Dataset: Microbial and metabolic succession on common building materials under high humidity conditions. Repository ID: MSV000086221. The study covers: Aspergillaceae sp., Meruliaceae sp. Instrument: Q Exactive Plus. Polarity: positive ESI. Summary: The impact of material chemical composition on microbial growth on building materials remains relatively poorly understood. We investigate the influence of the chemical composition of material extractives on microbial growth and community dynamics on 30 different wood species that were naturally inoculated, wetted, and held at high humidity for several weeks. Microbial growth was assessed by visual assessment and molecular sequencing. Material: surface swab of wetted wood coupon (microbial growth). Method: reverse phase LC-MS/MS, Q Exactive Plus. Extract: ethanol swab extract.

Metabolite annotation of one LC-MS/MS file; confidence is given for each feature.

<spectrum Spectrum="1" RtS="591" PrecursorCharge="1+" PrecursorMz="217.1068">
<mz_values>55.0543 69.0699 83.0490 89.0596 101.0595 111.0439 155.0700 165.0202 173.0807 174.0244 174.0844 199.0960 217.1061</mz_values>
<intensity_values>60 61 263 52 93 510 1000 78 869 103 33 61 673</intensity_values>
<assignment>"C4H7+" "C5H9+" "C5H7O+" "C4H9O2+" "C5H9O2+" "C6H7O2+" "C8H11O3+" "" "C8H13O4+" "" "" "C10H15O4+" "precursor"</assignment>
</spectrum>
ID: Composition C10H17O5+; not identified further.

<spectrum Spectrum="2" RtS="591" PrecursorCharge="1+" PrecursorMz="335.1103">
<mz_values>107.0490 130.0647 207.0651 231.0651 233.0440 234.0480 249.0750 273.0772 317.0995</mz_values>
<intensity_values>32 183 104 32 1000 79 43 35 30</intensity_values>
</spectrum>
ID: No annotation.

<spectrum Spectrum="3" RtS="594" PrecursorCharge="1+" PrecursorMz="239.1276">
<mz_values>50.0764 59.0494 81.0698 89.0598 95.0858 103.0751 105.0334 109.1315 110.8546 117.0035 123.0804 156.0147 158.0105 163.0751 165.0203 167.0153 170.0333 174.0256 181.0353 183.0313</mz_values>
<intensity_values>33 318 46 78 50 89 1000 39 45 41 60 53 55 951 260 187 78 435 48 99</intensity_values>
<assignment>"" "C3H7O+" "C6H9+" "C4H9O2+" "C7H11+" "C5H11O2+" "C7H5O+" "" "" "" "C8H11O+" "" "" "C10H11O2+" "" "" "" "" "" ""</assignment>
</spectrum>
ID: Likely formula C13H18O4 ([M+H]+, ion C13H19O4+).
Structure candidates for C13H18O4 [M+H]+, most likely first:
  2-[2-(2-methoxyethoxy)ethoxy]-1-phenylethanone, COCCOCCOCC(=O)c1ccccc1 (14%)
  1-(2-hydroxypropoxy)propan-2-yl benzoate, CC(O)COCC(C)OC(=O)c1ccccc1 (9%)
  not listed (77%)

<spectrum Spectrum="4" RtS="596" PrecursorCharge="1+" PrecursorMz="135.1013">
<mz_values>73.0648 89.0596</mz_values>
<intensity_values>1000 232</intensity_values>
<assignment>"C4H9O+" "C4H9O2+"</assignment>
</spectrum>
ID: Composition C6H15O3+; not identified further. Likely class: Organooxygen compounds.

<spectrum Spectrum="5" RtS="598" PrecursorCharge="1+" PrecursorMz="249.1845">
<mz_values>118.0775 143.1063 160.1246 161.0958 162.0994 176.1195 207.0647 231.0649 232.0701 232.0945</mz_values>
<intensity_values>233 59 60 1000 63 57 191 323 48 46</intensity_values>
<assignment>"C9H10+•" "C8H15O2+" "" "C11H13O+" "" "" "" "" "" ""</assignment>
</spectrum>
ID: Composition C16H25O2+; not identified further. Likely class: Organooxygen compounds. Possibly formed in the source.

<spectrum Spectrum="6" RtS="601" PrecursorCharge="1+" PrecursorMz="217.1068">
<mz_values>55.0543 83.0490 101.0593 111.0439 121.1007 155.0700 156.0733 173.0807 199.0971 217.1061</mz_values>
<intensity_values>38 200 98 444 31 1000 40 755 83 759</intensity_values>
<assignment>"" "C5H7O+" "C5H9O2+" "C6H7O2+" "" "C8H11O3+" "" "C8H13O4+" "C10H15O4+" "precursor"</assignment>
</spectrum>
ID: Composition C10H17O5+; not identified further.

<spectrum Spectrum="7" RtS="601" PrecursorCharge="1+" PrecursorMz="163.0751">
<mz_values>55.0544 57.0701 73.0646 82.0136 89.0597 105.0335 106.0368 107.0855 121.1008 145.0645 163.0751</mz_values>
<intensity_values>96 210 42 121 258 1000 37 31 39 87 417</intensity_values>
<assignment>"C4H7+" "" "" "" "" "C7H5O+" "" "" "" "C10H9O+" "precursor"</assignment>
</spectrum>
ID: Composition C10H11O2+; not identified further. Possibly formed in the source.

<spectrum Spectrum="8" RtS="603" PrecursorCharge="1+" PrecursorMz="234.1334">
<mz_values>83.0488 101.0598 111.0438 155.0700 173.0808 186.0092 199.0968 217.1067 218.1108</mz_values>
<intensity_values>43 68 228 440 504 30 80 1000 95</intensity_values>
<assignment>"C5H7O+" "C5H9O2+" "C6H7O2+" "C8H11O3+" "C8H13O4+" "" "C10H15O4+" "C10H17O5+" ""</assignment>
</spectrum>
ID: Composition C10H20NO5+; not identified further.
